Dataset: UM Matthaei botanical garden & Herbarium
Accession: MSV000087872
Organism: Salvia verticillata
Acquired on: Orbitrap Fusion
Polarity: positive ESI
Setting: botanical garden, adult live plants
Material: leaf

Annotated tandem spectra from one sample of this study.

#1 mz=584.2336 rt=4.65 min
peak 131.0491 I=76 = C9H7O+
peak 163.0752 I=100 = C10H11O2+
peak 221.0805 I=7 = C12H13O4+
peak 233.0807 I=26 = C13H13O4+
peak 251.0912 I=9 = C13H15O5+
peak 263.0910 I=11 = C14H15O5+
-> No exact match. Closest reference: 8-Hydroxypinoresinol 4'-glucoside, COc1cc(C2OCC3C(c4ccc(OC5OC(CO)C(O)C(O)C5O)c(OC)c4)OCC23O)ccc1O ([M+NH4]+ 554.2232), shifted by +30.0106 (+CH2O). That gives C27H34O13 ([M+NH4]+).

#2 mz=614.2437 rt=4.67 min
peak 161.0596 I=59 = C10H9O2+
peak 167.0705 I=5 = C9H11O3+
peak 193.0858 I=100 = C11H13O3+
peak 221.0806 I=4 = C12H13O4+
peak 233.0805 I=11 = C13H13O4+
peak 263.0916 I=7 = C14H15O5+
peak 281.1029 I=5 = C14H17O6+
-> Likely formula C28H36O14 ([M+NH4]+, ion C28H40NO14+). Class: Lignan glycosides.
Structure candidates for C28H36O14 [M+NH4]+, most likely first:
- COc1cc(C2OCC3C(c4cc(OC)c(OC5OC(CO)C(O)C(O)C5O)c(OC)c4)OCC23O)cc(OC)c1O (in silico) 0.09
- COc1cc(C2OCC3(O)C(c4cc(OC)c(OC5OC(CO)C(O)C(O)C5O)c(OC)c4)OCC23)cc(OC)c1O (in silico) 0.07
- not listed 0.84

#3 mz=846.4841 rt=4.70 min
peak 85.0289 I=94 = C4H5O2+
peak 97.0289 I=19 = C5H5O2+
peak 125.0962 I=22 = C8H13O+
peak 127.0392 I=37 = C6H7O3+
peak 145.0495 I=100 = C6H9O4+
peak 163.0600 I=40 = C6H11O5+
peak 173.1322 I=15 = C13H17+
peak 187.1479 I=41 = C14H19+
peak 199.1484 I=16 = C15H19+
peak 201.1635 I=43 = C15H21+
peak 203.1799 I=23 = C15H23+
peak 205.1587 I=46 = C14H21O+
peak 405.3158 I=54 = C29H41O+
peak 423.3259 I=43 = C29H43O2+
peak 433.3091 I=29 = C30H41O2+
peak 441.3363 I=15 = C29H45O3+
peak 451.3205 I=78 = C30H43O3+
peak 469.3312 I=76 = C30H45O4+
-> Likely formula C42H68O16 ([M+NH4]+, ion C42H72NO16+).

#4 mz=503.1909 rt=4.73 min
peak 85.0289 I=18 = C4H5O2+
peak 97.0287 I=7 = C5H5O2+
peak 127.0390 I=8 = C6H7O3+
peak 137.0597 I=100 = C8H9O2+
peak 145.0492 I=5 = C6H9O4+
peak 161.0596 I=17 = C10H9O2+
peak 163.0756 I=11 = C10H11O2+
peak 175.0753 I=64 = C11H11O2+
peak 187.0752 I=7 = C12H11O2+
peak 199.0748 I=16 = C13H11O2+
peak 251.1066 I=11 = C17H15O2+
peak 259.0752 I=6 = C18H11O2+
peak 263.1074 I=7 = C18H15O2+
peak 279.1011 I=18 = C18H15O3+
peak 291.1009 I=21 = C19H15O3+
peak 292.1090 I=7
peak 311.1271 I=32 = C19H19O4+ (loss of C7H12O6)
peak 323.1275 I=41 = C20H19O4+ (loss of C6H12O6)
-> Composition C26H31O10+; not identified further.

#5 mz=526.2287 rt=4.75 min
peak 121.0285 I=6 = C7H5O2+
peak 131.0856 I=25 = C10H11+
peak 149.0960 I=7 = C10H13O+
peak 191.1065 I=19 = C12H15O2+
peak 209.1171 I=100 = C12H17O3+
peak 283.0817 I=4 = C13H15O7+
-> Likely formula C25H32O11 ([M+NH4]+, ion C25H36NO11+).

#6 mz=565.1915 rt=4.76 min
peak 85.0290 I=22 = C4H5O2+
peak 127.0391 I=16 = C6H7O3+
peak 131.0492 I=52 = C9H7O+
peak 137.0597 I=100 = C8H9O2+
peak 163.0754 I=56 = C10H11O2+
peak 167.0704 I=80 = C9H11O3+
peak 173.0596 I=17 = C11H9O2+
peak 175.0753 I=18 = C11H11O2+
peak 181.0496 I=59 = C9H9O4+
peak 203.0701 I=54 = C12H11O3+
peak 233.0809 I=20 = C13H13O4+
peak 235.0957 I=16 = C13H15O4+
peak 251.0911 I=81 = C13H15O5+
peak 357.1335 I=40 = C20H21O6+
peak 373.1290 I=34 = C20H21O7+ (loss of C7H12O6)
peak 387.1429 I=17 = C21H23O7+ (loss of C6H10O6)
peak 403.1392 I=72 = C21H23O8+ (loss of C6H10O5)
peak 565.1902 I=96 = C27H33O13+ precursor
-> Composition C27H33O13+; not identified further. Class: Lignan glycosides.

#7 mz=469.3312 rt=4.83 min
peak 107.0858 I=26 = C8H11+
peak 119.0857 I=31 = C9H11+
peak 121.1013 I=34 = C9H13+
peak 173.1329 I=31 = C13H17+
peak 175.1478 I=25 = C13H19+
peak 185.1321 I=25 = C14H17+
peak 187.1480 I=72 = C14H19+
peak 189.1638 I=27 = C14H21+
peak 199.1481 I=39 = C15H19+
peak 201.1638 I=68 = C15H21+
peak 205.1587 I=38 = C14H21O+
peak 213.1635 I=34 = C16H21+
peak 219.1745 I=38 = C15H23O+
peak 405.3151 I=100 = C29H41O+ (loss of CH2O2 + H2O)
peak 407.3303 I=29 = C29H43O+ (loss of CH2O3)
peak 423.3254 I=39
peak 451.3194 I=46 = C30H43O3+ (loss of H2O)
peak 469.3300 I=44 = C30H45O4+ precursor
-> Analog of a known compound (C=C(C)C1CCC2(C(=O)O)CCC3(C)C(CCC4C5(C)CCC(=O)C(C)(C)C5C(O)CC43C)C12); mass difference -2.0157, -H2. Ion C30H45O4+, neutral C30H44O4. Most simply two fewer hydrogens (one more ring or double bond), position undetermined. The link is tentative.

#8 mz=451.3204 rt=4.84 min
peak 95.0859 I=20 = C7H11+
peak 107.0859 I=19 = C8H11+
peak 119.0858 I=21 = C9H11+
peak 121.1013 I=16 = C9H13+
peak 133.1012 I=17 = C10H13+
peak 159.1169 I=18 = C12H15+
peak 173.1328 I=28 = C13H17+
peak 175.1479 I=31 = C13H19+
peak 187.1483 I=42 = C14H19+
peak 189.1636 I=18 = C14H21+
peak 199.1477 I=32 = C15H19+
peak 201.1639 I=44 = C15H21+
peak 205.1582 I=32 = C14H21O+
peak 213.1639 I=20 = C16H21+
peak 405.3154 I=98 = C29H41O+ (loss of CH2O2)
peak 407.3305 I=18 = C29H43O+ (loss of CO2)
peak 433.3106 I=24 = C30H41O2+ (loss of H2O)
peak 451.3224 I=100 = C30H43O3+ precursor
-> Composition C30H43O3+; not identified further. Class: Prenol lipids.

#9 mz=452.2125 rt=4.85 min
peak 55.0551 I=13 = C4H7+
peak 59.0499 I=20 = C3H7O+
peak 67.0549 I=12 = C5H7+
peak 69.0340 I=12 = C4H5O+
peak 81.0704 I=42 = C6H9+
peak 85.0289 I=41 = C4H5O2+
peak 91.0547 I=27 = C7H7+
peak 93.0704 I=100 = C7H9+
peak 97.0288 I=30 = C5H5O2+
peak 105.0186 I=61 = C3H5O4+
peak 107.0859 I=28 = C8H11+
peak 108.0938 I=22
peak 109.0287 I=13 = C6H5O2+
peak 127.0391 I=64 = C6H7O3+
peak 145.0495 I=46 = C6H9O4+
peak 152.1194 I=18
peak 159.0289 I=12 = C6H7O5+
peak 231.0497 I=28 = C9H11O7+
-> Likely formula C19H30O11 ([M+NH4]+, ion C19H34NO11+).

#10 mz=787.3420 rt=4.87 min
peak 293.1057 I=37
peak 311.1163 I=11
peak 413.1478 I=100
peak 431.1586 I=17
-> Unassigned.

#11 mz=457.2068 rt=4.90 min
peak 107.0859 I=8 = C8H11+
peak 133.1012 I=100 = C10H13+
peak 135.0804 I=4 = C9H11O+
peak 137.0961 I=42 = C9H13O+
peak 149.1324 I=11 = C11H17+
peak 173.1325 I=7 = C13H17+
peak 191.1429 I=85 = C13H19O+
peak 209.1535 I=6 = C13H21O2+
peak 287.0370 I=9
-> Likely formula C22H32O10 ([M+H]+, ion C22H33O10+). Class: Fatty Acyls.
Structure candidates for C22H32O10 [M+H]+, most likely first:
- CC1=CC(=O)CC(C)(C)C1C=CC(C)OC1OC(COC(=O)CC(=O)O)C(O)C(O)C1O (in silico) 0.19
- not listed 0.81

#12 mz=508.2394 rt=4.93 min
peak 81.0704 I=64 = C6H9+
peak 83.0497 I=24 = C5H7O+
peak 85.0289 I=76 = C4H5O2+
peak 97.0289 I=21 = C5H5O2+
peak 99.0446 I=15 = C5H7O2+
peak 99.0808 I=21 = C6H11O+
peak 105.0186 I=62 = C3H5O4+
peak 109.0287 I=43 = C6H5O2+
peak 117.0914 I=16 = C6H13O2+
peak 123.0807 I=19 = C8H11O+
peak 127.0391 I=100 = C6H7O3+
peak 145.0496 I=51 = C6H9O4+
peak 151.1116 I=23 = C10H15O+
peak 159.0286 I=24 = C6H7O5+
peak 163.1114 I=14 = C11H15O+
peak 225.1485 I=31 = C13H21O3+
peak 231.0497 I=39 = C9H11O7+
peak 508.2396 I=15 = C22H38NO12+ precursor
-> Likely formula C22H34O12 ([M+NH4]+, ion C22H38NO12+).

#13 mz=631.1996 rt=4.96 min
peak 383.1460 I=10 = C20H24NaO6+
peak 527.1891 I=3
peak 545.1997 I=19 = C26H34NaO11+ (loss of C3H2O3)
peak 557.1974 I=8 = C27H34NaO11+ (loss of C2H2O3)
peak 569.2018 I=4 = C28H34NaO11+ (loss of CH2O3)
peak 587.2095 I=75 = C28H36NaO12+ (loss of CO2)
peak 587.3388 I=6
peak 601.1895 I=7 = C28H34NaO13+ (loss of CH2O)
peak 613.3177 I=3
peak 631.1993 I=100 = C29H36NaO14+ precursor
-> Likely formula C29H36O14 ([M+Na]+, ion C29H36NaO14+).

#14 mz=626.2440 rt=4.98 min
peak 85.0290 I=13 = C4H5O2+
peak 105.0185 I=10 = C3H5O4+
peak 127.0391 I=17 = C6H7O3+
peak 137.0597 I=20 = C8H9O2+
peak 145.0497 I=8 = C6H9O4+
peak 151.0753 I=20 = C9H11O2+
peak 163.0751 I=15 = C10H11O2+
peak 177.0913 I=14 = C11H13O2+
peak 189.0911 I=7 = C12H13O2+
peak 207.1009 I=5 = C12H15O3+
peak 287.1276 I=26 = C17H19O4+
peak 299.1266 I=7 = C18H19O4+
peak 311.1277 I=9 = C19H19O4+
peak 313.1431 I=24 = C19H21O4+
peak 331.1538 I=100 = C19H23O5+
peak 343.1540 I=26 = C20H23O5+
peak 355.1534 I=7 = C21H23O5+
peak 421.1646 I=11
-> Likely formula C29H36O14 ([M+NH4]+, ion C29H40NO14+).
Structure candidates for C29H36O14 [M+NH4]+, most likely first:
- COc1cc(C2Oc3c(OC)cc(CCCO)cc3C2COC2OC(COC(=O)CC(=O)O)C(O)C(O)C2O)ccc1O (in silico) 0.21
- not listed 0.79

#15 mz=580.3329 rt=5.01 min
peak 60.0452 I=40 = C2H6NO+
peak 85.0291 I=9 = C4H5O2+
peak 109.0285 I=7 = C6H5O2+
peak 127.0388 I=11 = C6H7O3+
peak 278.2472 I=12 = C18H32NO+
peak 296.2584 I=23 = C18H34NO2+
peak 314.2687 I=52 = C18H36NO3+
peak 332.2792 I=100 = C18H38NO4+
peak 374.2900 I=5 = C20H40NO5+
peak 536.3452 I=5 = C26H50NO10+ (loss of CO2)
peak 562.3212 I=6 = C27H48NO11+ (loss of H2O)
peak 580.3324 I=74 = C27H50NO12+ precursor
-> Composition C27H50NO12+; not identified further. Class: Fatty Acyls.

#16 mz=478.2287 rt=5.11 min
peak 85.0289 I=9 = C4H5O2+
peak 105.0185 I=9 = C3H5O4+
peak 109.0287 I=5 = C6H5O2+
peak 125.0598 I=6 = C7H9O2+
peak 127.0391 I=11 = C6H7O3+
peak 133.1012 I=5 = C10H13+
peak 135.1168 I=56 = C10H15+
peak 139.0753 I=5 = C8H11O2+
peak 145.0495 I=5 = C6H9O4+
peak 177.1273 I=16 = C12H17O+
peak 195.1379 I=100 = C12H19O2+
peak 231.0496 I=4 = C9H11O7+
peak 302.0738 I=7
-> Likely formula C21H32O11 ([M+NH4]+, ion C21H36NO11+).
Structure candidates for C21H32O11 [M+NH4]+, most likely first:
- CCC=CCC1C(CC(=O)O)CCC1OC1OC(COC(=O)CC(=O)O)C(O)C(O)C1O (in silico) 0.12
- not listed 0.88

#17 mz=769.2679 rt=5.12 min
peak 82.9082 I=3
peak 143.9864 I=3
peak 175.0364 I=4 = C8H8NaO3+
peak 305.8973 I=3
peak 309.1225 I=4
peak 334.8276 I=5
peak 334.8627 I=7
peak 334.8955 I=5
peak 351.1047 I=12 = C15H20NaO8+
peak 363.1015 I=3 = C25H15O3+
peak 365.1212 I=10
peak 381.1173 I=4
peak 410.1329 I=14 = C21H23NaO7+•
peak 535.1781 I=3 = C24H32NaO12+
peak 607.2147 I=20 = C31H36NaO11+ (loss of C6H10O5)
peak 679.2879 I=4
peak 746.2509 I=4
peak 769.2665 I=100 = C37H46NaO16+ precursor
-> Likely formula C37H46O16 ([M+Na]+, ion C37H46NaO16+).
Structure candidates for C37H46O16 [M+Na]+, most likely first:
- COc1cc(C2OCC3C(c4cc(OC)c(OC(CO)C(O)c5ccc(OC6OC(CO)C(O)C(O)C6O)c(OC)c5)c(OC)c4)OCC23)ccc1O (in silico) 0.14
- COc1cc(C2OC(c3cc(OC)c(OC(CO)C(O)c4ccc(OC5OC(CO)C(O)C(O)C5O)c(OC)c4)c(OC)c3)C3COCC23)ccc1O 0.04
- not listed 0.82

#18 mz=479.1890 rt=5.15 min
peak 231.1353 I=8 = C13H20NaO2+
peak 245.0629 I=3 = C8H14NaO7+
peak 271.0422 I=4 = C9H12NaO8+
peak 289.0526 I=6 = C9H14NaO9+ (loss of C13H18O)
peak 375.1777 I=2 = C19H28NaO6+ (loss of C3H4O4)
peak 393.1878 I=10 = C19H30NaO7+ (loss of C3H2O3)
peak 417.1880 I=2 = C21H30NaO7+ (loss of CH2O3)
peak 435.1985 I=46 = C21H32NaO8+ (loss of CO2)
peak 479.1883 I=100 = C22H32NaO10+ precursor
-> Likely formula C22H32O10 ([M+Na]+, ion C22H32NaO10+).
Structure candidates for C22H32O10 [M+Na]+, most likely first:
- CC1=CC(=O)CC(C)(C)C1C=CC(C)OC1OC(COC(=O)CC(=O)O)C(O)C(O)C1O (in silico) 0.16
- not listed 0.84

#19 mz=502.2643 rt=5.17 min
peak 133.1012 I=55 = C10H13+
peak 137.0961 I=21 = C9H13O+
peak 149.1325 I=5 = C11H17+
peak 173.1325 I=4 = C13H17+
peak 191.1429 I=100 = C13H19O+
peak 209.1537 I=8 = C13H21O2+
-> Likely formula C24H36O10 ([M+NH4]+, ion C24H40NO10+). Class: Fatty Acyls.

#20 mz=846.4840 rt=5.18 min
peak 85.0288 I=5 = C4H5O2+
peak 135.1168 I=4 = C10H15+
peak 145.0493 I=5 = C6H9O4+
peak 187.1484 I=8 = C14H19+
peak 201.1635 I=11 = C15H21+
peak 205.1590 I=14 = C14H21O+
peak 219.1740 I=5 = C15H23O+
peak 223.1692 I=10 = C14H23O2+
peak 283.2052 I=19 = C20H27O+
peak 301.2161 I=6 = C20H29O2+
peak 405.3153 I=14 = C29H41O+
peak 407.3315 I=4 = C29H43O+
peak 423.3258 I=27 = C29H43O2+
peak 441.3360 I=100 = C29H45O3+
peak 451.3213 I=8 = C30H43O3+
peak 469.3325 I=7 = C30H45O4+
peak 487.3400 I=6 = C30H47O5+
-> Likely formula C42H68O16 ([M+NH4]+, ion C42H72NO16+).
Structure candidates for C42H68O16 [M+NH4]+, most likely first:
- CC1CCC2(C(=O)OC3OC(CO)C(O)C(O)C3OC3OC(CO)C(O)C(O)C3O)CCC3(C)C(=CCC4C5(C)C(O)C(O)C(O)C(C)(C)C5CCC43C)C2C1(C)O 0.18
- not listed 0.82

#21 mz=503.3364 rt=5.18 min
peak 173.1325 I=4 = C13H17+
peak 187.1480 I=14 = C14H19+
peak 191.1427 I=5 = C13H19O+
peak 201.1275 I=5 = C14H17O+
peak 203.1429 I=5 = C14H19O+
peak 205.1585 I=21 = C14H21O+
peak 219.1377 I=44 = C14H19O2+
peak 223.1690 I=75 = C14H23O2+
peak 421.3093 I=7 = C29H41O2+ (loss of CH6O4)
peak 439.3202 I=11 = C29H43O3+ (loss of CH2O2 + H2O)
peak 441.3365 I=5 = C29H45O3+ (loss of CH2O3)
peak 457.3307 I=100 = C29H45O4+ (loss of CH2O2)
peak 459.3467 I=4 = C29H47O4+ (loss of CO2)
peak 503.3357 I=27 = C30H47O6+ precursor
-> Composition C30H47O6+; not identified further.

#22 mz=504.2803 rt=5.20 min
peak 109.1015 I=10 = C8H13+
peak 119.0858 I=9 = C9H11+
peak 135.1167 I=21 = C10H15+
peak 175.1481 I=16 = C13H19+
peak 193.1587 I=24 = C13H21O+
peak 211.1691 I=100 = C13H23O2+
peak 219.1376 I=4 = C14H19O2+
peak 223.1692 I=5 = C14H23O2+
peak 458.3343 I=10
-> Likely formula C24H38O10 ([M+NH4]+, ion C24H42NO10+).

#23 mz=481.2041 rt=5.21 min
peak 233.1511 I=8 = C13H22NaO2+
peak 271.0420 I=5 = C9H12NaO8+
peak 289.0527 I=7 = C9H14NaO9+ (loss of C13H20O)
peak 377.1914 I=2
peak 395.2042 I=10 = C19H32NaO7+ (loss of C3H2O3)
peak 419.2012 I=3
peak 437.2141 I=40 = C21H34NaO8+ (loss of CO2)
peak 463.1944 I=4 = C22H32NaO9+ (loss of H2O)
peak 481.2037 I=100 = C22H34NaO10+ precursor
-> Likely formula C22H34O10 ([M+Na]+, ion C22H34NaO10+).
Structure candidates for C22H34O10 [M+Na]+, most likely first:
- CC1=CC(=O)CC(C)(C)C1CCC(C)OC1OC(COC(=O)CC(=O)O)C(O)C(O)C1O 0.35
- not listed 0.65

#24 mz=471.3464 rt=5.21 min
peak 119.0857 I=8 = C9H11+
peak 135.1169 I=6 = C10H15+
peak 147.1168 I=22 = C11H15+
peak 159.1169 I=7 = C12H15+
peak 161.1324 I=6 = C12H17+
peak 175.1480 I=8 = C13H19+
peak 177.1636 I=12 = C13H21+
peak 187.1480 I=37 = C14H19+
peak 189.1637 I=18 = C14H21+
peak 201.1637 I=98 = C15H21+
peak 203.1796 I=10 = C15H23+
peak 205.1586 I=100 = C14H21O+
peak 207.1741 I=14 = C14H23O+
peak 219.1742 I=17 = C15H23O+
peak 223.1691 I=12 = C14H23O2+
peak 247.1690 I=9 = C16H23O2+
peak 407.3304 I=41 = C29H43O+ (loss of CH2O2 + H2O)
peak 425.3409 I=25 = C29H45O2+ (loss of CH2O2)
-> Composition C30H47O4+; not identified further.

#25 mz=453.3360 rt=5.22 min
peak 119.0857 I=24 = C9H11+
peak 133.1012 I=18 = C10H13+
peak 145.1014 I=16 = C11H13+
peak 159.1167 I=20 = C12H15+
peak 161.1323 I=15 = C12H17+
peak 173.1324 I=16 = C13H17+
peak 175.1481 I=15 = C13H19+
peak 187.1480 I=47 = C14H19+
peak 189.1637 I=82 = C14H21+
peak 201.1637 I=100 = C15H21+
peak 203.1792 I=19 = C15H23+
peak 205.1586 I=99 = C14H21O+
peak 213.1637 I=17 = C16H21+
peak 215.1792 I=14 = C16H23+
peak 247.1690 I=25 = C16H23O2+
peak 407.3305 I=72 = C29H43O+ (loss of CH2O2)
peak 435.3255 I=27 = C30H43O2+ (loss of H2O)
peak 453.3362 I=69 = C30H45O3+ precursor
-> Composition C30H45O3+; not identified further. Class: Prenol lipids.

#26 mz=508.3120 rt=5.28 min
peak 81.0705 I=11 = C6H9+
peak 85.0288 I=12 = C4H5O2+
peak 93.0704 I=8 = C7H9+
peak 107.0859 I=7 = C8H11+
peak 127.0394 I=6 = C6H7O3+
peak 133.1012 I=12 = C10H13+
peak 135.1170 I=7 = C10H15+
peak 145.0498 I=8 = C6H9O4+
peak 145.1015 I=5 = C11H13+
peak 147.1174 I=6 = C11H15+
peak 149.0961 I=8 = C10H13O+
peak 149.1325 I=18 = C11H17+
peak 159.1168 I=13 = C12H15+
peak 195.1380 I=72 = C12H19O2+
peak 213.1482 I=49 = C12H21O3+
peak 257.1899 I=10 = C18H25O+
peak 275.2002 I=100 = C18H27O2+
peak 293.2099 I=18
-> Likely formula C24H42O10 ([M+NH4]+, ion C24H46NO10+).

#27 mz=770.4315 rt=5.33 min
peak 127.0389 I=22 = C6H7O3+
peak 145.0493 I=14 = C6H9O4+
peak 173.1323 I=16 = C13H17+
peak 175.1480 I=14 = C13H19+
peak 177.1634 I=14 = C13H21+
peak 187.1480 I=49 = C14H19+
peak 189.1639 I=13 = C14H21+
peak 199.1479 I=17 = C15H19+
peak 201.1637 I=37 = C15H21+
peak 205.1586 I=87 = C14H21O+
peak 219.1741 I=16 = C15H23O+
peak 405.3151 I=58 = C29H41O+
peak 423.3253 I=56 = C29H43O2+
peak 433.3088 I=19
peak 439.3201 I=17 = C29H43O3+
peak 441.3365 I=22 = C29H45O3+
peak 451.3206 I=63 = C30H43O3+
peak 469.3311 I=100 = C30H45O4+
-> Likely formula C39H60O14 ([M+NH4]+, ion C39H64NO14+).

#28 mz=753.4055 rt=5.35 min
peak 173.1322 I=31 = C13H17+
peak 175.1479 I=28 = C13H19+
peak 177.1635 I=29 = C13H21+
peak 187.1479 I=83 = C14H19+
peak 189.1636 I=25 = C14H21+
peak 201.1635 I=74 = C15H21+
peak 203.1430 I=28 = C14H19O+
peak 203.1797 I=73 = C15H23+
peak 205.1587 I=93 = C14H21O+
peak 209.1532 I=25 = C13H21O2+
peak 217.1589 I=25 = C15H21O+
peak 221.1531 I=37 = C14H21O2+
peak 247.1692 I=30 = C16H23O2+
peak 405.3144 I=61 = C29H41O+
peak 407.3319 I=24 = C29H43O+
peak 423.3253 I=57 = C29H43O2+
peak 451.3201 I=75 = C30H43O3+
peak 469.3308 I=100 = C30H45O4+
-> Likely formula C39H60O14 ([M+H]+, ion C39H61O14+).

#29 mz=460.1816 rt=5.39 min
peak 72.0816 I=5
peak 81.0341 I=4 = C5H5O+
peak 85.0289 I=43 = C4H5O2+
peak 87.0082 I=5 = C3H3O3+
peak 97.0291 I=19 = C5H5O2+
peak 99.0443 I=7 = C5H7O2+
peak 105.0186 I=24 = C3H5O4+
peak 109.0287 I=22 = C6H5O2+
peak 127.0391 I=50 = C6H7O3+
peak 145.0498 I=32 = C6H9O4+
peak 147.0288 I=8 = C5H7O5+
peak 159.0286 I=13 = C6H7O5+
peak 163.0753 I=16 = C10H11O2+
peak 195.1016 I=100 = C11H15O3+
peak 213.0392 I=5 = C9H9O6+
peak 231.0498 I=13 = C9H11O7+
peak 248.0760 I=6 = C9H14NO7+
peak 316.8893 I=4
-> Likely formula C20H26O11 ([M+NH4]+, ion C20H30NO11+).
Structure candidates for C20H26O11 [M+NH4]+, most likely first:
- C=CCc1cc(OC)c(OC2OC(COC(=O)CC(=O)O)C(O)C(O)C2O)c(OC)c1 (in silico) 0.11
- not listed 0.89
